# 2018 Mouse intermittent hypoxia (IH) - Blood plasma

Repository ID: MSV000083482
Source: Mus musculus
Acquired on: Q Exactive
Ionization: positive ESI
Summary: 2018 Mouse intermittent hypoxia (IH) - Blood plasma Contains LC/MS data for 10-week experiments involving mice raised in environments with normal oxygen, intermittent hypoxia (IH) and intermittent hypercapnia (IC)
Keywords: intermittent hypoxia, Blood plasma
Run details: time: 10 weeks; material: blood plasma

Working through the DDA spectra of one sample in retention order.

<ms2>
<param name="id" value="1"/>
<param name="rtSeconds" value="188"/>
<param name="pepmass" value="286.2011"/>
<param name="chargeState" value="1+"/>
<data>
  <p mz="60.081" intensity="11" ann="C3H10N+"/>
  <p mz="67.055" intensity="8" ann="C5H7+"/>
  <p mz="81.070" intensity="23" ann="C6H9+"/>
  <p mz="85.029" intensity="100" ann="C4H5O2+"/>
  <p mz="95.049" intensity="12" ann="C6H7O+"/>
  <p mz="95.086" intensity="22" ann="C7H11+"/>
  <p mz="99.044" intensity="10" ann="C5H7O2+"/>
  <p mz="109.101" intensity="9" ann="C8H13+"/>
  <p mz="121.101" intensity="10" ann="C9H13+"/>
  <p mz="147.117" intensity="9" ann="C11H15+"/>
  <p mz="227.128" intensity="9" ann="C12H19O4+ (loss of C3H9N)"/>
  <p mz="233.154" intensity="10" ann="C15H21O2+ (loss of 2 H2O + NH3)"/>
  <p mz="251.164" intensity="26" ann="C15H23O3+ (loss of H2O + NH3)"/>
  <p mz="286.202" intensity="34" ann="precursor"/>
</data>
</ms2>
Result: CAR 8:1, C15H27NO4, [M+H]+; acylcarnitine by its class-specific fragments. Double-bond position and branching are not determined.

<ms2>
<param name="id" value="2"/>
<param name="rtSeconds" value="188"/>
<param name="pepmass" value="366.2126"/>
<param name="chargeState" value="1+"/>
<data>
  <p mz="59.050" intensity="26" ann="C3H7O+"/>
  <p mz="69.034" intensity="32" ann="C4H5O+"/>
  <p mz="83.049" intensity="21" ann="C5H7O+"/>
  <p mz="97.101" intensity="42" ann="C7H13+"/>
  <p mz="107.086" intensity="17" ann="C8H11+"/>
  <p mz="111.044" intensity="33" ann="C6H7O2+"/>
  <p mz="125.097" intensity="76" ann="C8H13O+"/>
  <p mz="129.055" intensity="43" ann="C6H9O3+"/>
  <p mz="135.081" intensity="21" ann="C9H11O+"/>
  <p mz="153.091" intensity="19" ann="C9H13O2+"/>
  <p mz="189.113" intensity="23" ann="C9H17O4+"/>
  <p mz="203.129" intensity="100" ann="C10H19O4+"/>
  <p mz="299.149" intensity="30" ann="C15H23O6+ (loss of CH9NO2)"/>
  <p mz="331.175" intensity="38" ann="C16H27O7+ (loss of H2O + NH3)"/>
</data>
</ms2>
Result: C16H32NO8+; most likely C16H28O8 as [M+NH4]+. No structure assigned.

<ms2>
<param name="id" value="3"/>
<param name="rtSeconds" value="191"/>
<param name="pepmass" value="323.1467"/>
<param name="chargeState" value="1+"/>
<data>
  <p mz="51.061" intensity="1"/>
  <p mz="59.050" intensity="1" ann="C3H7O+"/>
  <p mz="64.030" intensity="1"/>
  <p mz="81.070" intensity="1" ann="C6H9+"/>
  <p mz="95.086" intensity="2" ann="C7H11+"/>
  <p mz="101.060" intensity="11" ann="C5H9O2+"/>
  <p mz="115.076" intensity="2" ann="C6H11O2+"/>
  <p mz="145.150" intensity="1"/>
  <p mz="178.821" intensity="1"/>
  <p mz="210.146" intensity="1"/>
  <p mz="224.814" intensity="1"/>
  <p mz="259.086" intensity="4"/>
  <p mz="306.207" intensity="2"/>
  <p mz="323.147" intensity="100" ann="precursor"/>
</data>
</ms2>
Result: C15H24NaO6+; most likely C15H24O6 as [M+Na]+. No structure assigned. This ion alone may not settle the call.
